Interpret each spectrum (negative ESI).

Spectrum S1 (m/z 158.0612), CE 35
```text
m/z=40.019 y=4 annotation=C2H2N- (C8H6O lost)
m/z=41.998 y=4 annotation=CNO- (C9H8 lost)
m/z=57.975 y=12
m/z=59.013 y=10
m/z=61.988 y=30
m/z=84.938 y=12
m/z=99.925 y=37
m/z=114.949 y=12
m/z=116.928 y=66
m/z=128.050 y=79 annotation=C9H6N- (CH2O lost)
m/z=129.058 y=8
m/z=130.066 y=100 annotation=C9H8N- (CO lost)
m/z=146.061 y=9
m/z=158.060 y=74 annotation=precursor
```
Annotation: The ion is C10H8NO-. Likely class: Indoles and derivatives. Estimated probability 1.00. Elutes at 74 s.

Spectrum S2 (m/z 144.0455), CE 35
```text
m/z=41.003 y=2 annotation=C2HO- (C7H5N lost)
m/z=41.998 y=1 annotation=CNO- (C8H6 lost)
m/z=61.988 y=4
m/z=65.998 y=2 annotation=C3NO- (C6H6 lost)
m/z=115.042 y=2 annotation=C8H5N-•
m/z=116.050 y=7 annotation=C8H6N- (CO lost)
m/z=117.034 y=2 annotation=C8H5O- (HCN lost)
m/z=126.034 y=4
m/z=142.029 y=1
m/z=144.045 y=100 annotation=precursor
```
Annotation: The ion is C9H6NO-. Estimated probability 1.00. Elutes at 77 s.

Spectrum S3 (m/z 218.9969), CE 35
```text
m/z=59.013 y=3
m/z=79.957 y=82
m/z=80.965 y=68 annotation=HO3S- (C7H6O3 lost)
m/z=123.008 y=9
m/z=124.016 y=100 annotation=C6H4O3-•
m/z=139.039 y=35 annotation=C7H7O3- (SO3 lost)
m/z=218.996 y=8 annotation=precursor
```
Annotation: C7H7O6S-; most likely C7H8O6S as [M-H]-. No structure assigned. Likely class: Organic sulfuric acids and derivatives. Estimated probability 0.93. Elutes at 78 s.
Chance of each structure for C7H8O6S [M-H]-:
  0.14 (4-hydroxy-2-methoxyphenyl) hydrogen sulfate, COc1cc(O)ccc1OS(=O)(=O)O
  0.09 COc1cc(OS(=O)(=O)O)ccc1O (in silico)
  0.77 not listed

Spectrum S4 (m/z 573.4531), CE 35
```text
m/z=125.097 y=7 annotation=C8H13O-
m/z=157.086 y=9 annotation=C8H13O3-
m/z=171.102 y=11 annotation=C9H15O3-
m/z=223.133 y=5 annotation=C13H19O3-
m/z=277.216 y=5 annotation=C18H29O2-
m/z=279.232 y=12 annotation=C18H31O2-
m/z=293.211 y=7 annotation=C18H29O3-
m/z=295.227 y=12 annotation=C18H31O3-
m/z=297.243 y=4 annotation=C18H33O3-
m/z=401.342 y=7 annotation=C27H45O2- (C9H16O3 lost)
m/z=415.357 y=4 annotation=C28H47O2- (C8H14O3 lost)
m/z=511.450 y=5 annotation=C35H59O2- (CH2O3 lost)
m/z=555.440 y=13 annotation=C36H59O4- (H2O lost)
m/z=573.450 y=100 annotation=precursor
```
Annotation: The ion is C36H61O5-. Estimated probability 0.94. Elutes at 80 s.

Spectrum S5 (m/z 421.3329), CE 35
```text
m/z=59.013 y=9 annotation=C2H3O2-
m/z=80.965 y=14
m/z=83.050 y=5 annotation=C5H7O-
m/z=97.065 y=7 annotation=C6H9O-
m/z=111.081 y=4 annotation=C7H11O-
m/z=125.060 y=5 annotation=C7H9O2-
m/z=129.055 y=4 annotation=C6H9O3-
m/z=281.211 y=6 annotation=C17H29O3- (C9H16O lost)
m/z=297.149 y=6
m/z=331.190 y=15
m/z=359.331 y=18 annotation=C25H43O- (CH2O3 lost)
m/z=377.341 y=28 annotation=C25H45O2- (CO2 lost)
m/z=403.320 y=33 annotation=C26H43O3- (H2O lost)
m/z=421.331 y=100 annotation=precursor
```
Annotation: The ion is C26H45O4-. Estimated probability 0.98. Elutes at 80 s.

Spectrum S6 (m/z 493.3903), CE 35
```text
m/z=195.138 y=6 annotation=C12H19O2-
m/z=215.164 y=6 annotation=C12H23O3-
m/z=241.180 y=6 annotation=C14H25O3-
m/z=251.201 y=7 annotation=C16H27O2-
m/z=269.211 y=12 annotation=C16H29O3-
m/z=271.227 y=10 annotation=C16H31O3-
m/z=279.232 y=7 annotation=C18H31O2-
m/z=281.247 y=6 annotation=C18H33O2-
m/z=297.243 y=13 annotation=C18H33O3- (C12H20O2 lost)
m/z=307.263 y=8 annotation=C20H35O2- (C10H18O3 lost)
m/z=431.387 y=6 annotation=C29H51O2- (CH2O3 lost)
m/z=449.398 y=9 annotation=C29H53O3- (CO2 lost)
m/z=475.378 y=21 annotation=C30H51O4- (H2O lost)
m/z=493.388 y=100 annotation=precursor
```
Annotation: The ion is C30H53O5-. Estimated probability 0.90. Elutes at 80 s.

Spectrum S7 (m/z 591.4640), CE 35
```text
m/z=125.097 y=4 annotation=C8H13O-
m/z=171.102 y=21 annotation=C9H15O3-
m/z=201.112 y=40 annotation=C10H17O4-
m/z=277.216 y=16 annotation=C18H29O2-
m/z=279.232 y=5 annotation=C18H31O2-
m/z=295.227 y=15 annotation=C18H31O3-
m/z=297.243 y=9 annotation=C18H33O3-
m/z=313.238 y=17 annotation=C18H33O4-
m/z=315.253 y=5 annotation=C18H35O4-
m/z=371.331 y=5 annotation=C26H43O-
m/z=389.341 y=10 annotation=C26H45O2-
m/z=555.441 y=5 annotation=C36H59O4- (2 H2O lost)
m/z=573.451 y=15 annotation=C36H61O5- (H2O lost)
m/z=591.462 y=100 annotation=precursor
```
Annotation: C36H63O6-; most likely C36H64O6 as [M-H]-. No structure assigned. Likely class: Fatty Acyls. Estimated probability 0.98. Elutes at 81 s.

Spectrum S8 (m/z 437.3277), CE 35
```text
m/z=113.097 y=26 annotation=C7H13O-
m/z=159.102 y=20 annotation=C8H15O3-
m/z=167.107 y=12 annotation=C10H15O2-
m/z=169.159 y=19 annotation=C11H21O-
m/z=171.102 y=38 annotation=C9H15O3-
m/z=185.117 y=14 annotation=C10H17O3-
m/z=187.133 y=10 annotation=C10H19O3-
m/z=215.164 y=54 annotation=C12H23O3-
m/z=267.195 y=10 annotation=C16H27O3- (C10H18O2 lost)
m/z=295.227 y=16 annotation=C18H31O3- (C8H14O2 lost)
m/z=321.242 y=12 annotation=C20H33O3- (C6H12O2 lost)
m/z=393.336 y=14 annotation=C25H45O3- (CO2 lost)
m/z=419.315 y=15 annotation=C26H43O4- (H2O lost)
m/z=437.326 y=100 annotation=precursor
```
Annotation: C26H45O5-; most likely C26H46O5 as [M-H]-. No structure assigned. Estimated probability 0.82. Elutes at 82 s.

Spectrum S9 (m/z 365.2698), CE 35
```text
m/z=59.013 y=16 annotation=C2H3O2-
m/z=83.050 y=9 annotation=C5H7O-
m/z=95.050 y=4 annotation=C6H7O-
m/z=97.065 y=7 annotation=C6H9O-
m/z=109.065 y=9 annotation=C7H9O-
m/z=141.092 y=5 annotation=C8H13O2-
m/z=221.190 y=4 annotation=C15H25O- (C7H12O3 lost)
m/z=223.169 y=4 annotation=C14H23O2- (C8H14O2 lost)
m/z=223.206 y=6 annotation=C15H27O- (C7H10O3 lost)
m/z=249.221 y=11 annotation=C17H29O- (C5H8O3 lost)
m/z=303.268 y=23 annotation=C21H35O- (CH2O3 lost)
m/z=321.279 y=86 annotation=C21H37O2- (CO2 lost)
m/z=347.258 y=16 annotation=C22H35O3- (H2O lost)
m/z=365.268 y=100 annotation=precursor
```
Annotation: C22H37O4-; most likely C22H38O4 as [M-H]-. No structure assigned. Likely class: Fatty Acyls. Estimated probability 0.99. Elutes at 82 s.

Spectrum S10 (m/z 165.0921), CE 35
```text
m/z=41.998 y=4
m/z=59.886 y=3
m/z=61.988 y=5
m/z=74.990 y=7
m/z=79.957 y=4
m/z=91.022 y=3
m/z=92.026 y=11 annotation=C6H4O-•
m/z=93.001 y=4
m/z=93.034 y=7 annotation=C6H5O- (C4H8O lost)
m/z=93.071 y=5 annotation=C7H9- (C3H4O2 lost)
m/z=121.029 y=12 annotation=C7H5O2- (C3H8 lost)
m/z=121.102 y=100 annotation=C9H13- (CO2 lost)
m/z=149.009 y=7
m/z=165.091 y=29 annotation=precursor
```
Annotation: C10H13O2-; most likely C10H14O2 as [M-H]-. No structure assigned. Estimated probability 0.99. Elutes at 83 s.

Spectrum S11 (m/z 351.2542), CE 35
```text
m/z=57.034 y=3 annotation=C3H5O-
m/z=59.013 y=18 annotation=C2H3O2-
m/z=61.988 y=3
m/z=71.014 y=2 annotation=C3H3O2-
m/z=83.050 y=4 annotation=C5H7O-
m/z=96.960 y=37
m/z=111.081 y=3 annotation=C7H11O-
m/z=198.019 y=2
m/z=221.154 y=6 annotation=C14H21O2- (C7H14O2 lost)
m/z=255.232 y=3 annotation=C16H31O2- (C5H4O2 lost)
m/z=289.252 y=50 annotation=C20H33O- (CH2O3 lost)
m/z=307.263 y=19 annotation=C20H35O2- (CO2 lost)
m/z=333.242 y=35 annotation=C21H33O3- (H2O lost)
m/z=351.253 y=100 annotation=precursor
```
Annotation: C21H35O4-; most likely C21H36O4 as [M-H]-. No structure assigned. Estimated probability 0.98. Elutes at 85 s.

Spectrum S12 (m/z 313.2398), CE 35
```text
m/z=57.034 y=5 annotation=C3H5O-
m/z=59.013 y=5 annotation=C2H3O2-
m/z=79.957 y=4
m/z=91.022 y=5
m/z=122.061 y=3
m/z=134.061 y=4
m/z=185.007 y=12
m/z=186.015 y=3
m/z=201.112 y=5 annotation=C10H17O4- (C8H16 lost)
m/z=251.237 y=87 annotation=C17H31O- (CH2O3 lost)
m/z=254.105 y=6
m/z=269.128 y=4
m/z=295.227 y=53 annotation=C18H31O3- (H2O lost)
m/z=313.237 y=100 annotation=precursor
```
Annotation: C18H33O4-; most likely C18H34O4 as [M-H]-. No structure assigned. Likely class: Fatty Acyls. Estimated probability 0.98. Elutes at 85 s.

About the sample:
Sample origin: Homo sapiens
Instrument: Thermo Orbitrap Fusion Lumos Tribrid
Sample: treatment: CD19 CAR T cell therapy; method: HILIC negative; clinical group: leukemia, long-term responder to CD19 CAR T therapy; time: day 28 after CAR T infusion; material: bone marrow serum; outcome: Long-term responders
Title: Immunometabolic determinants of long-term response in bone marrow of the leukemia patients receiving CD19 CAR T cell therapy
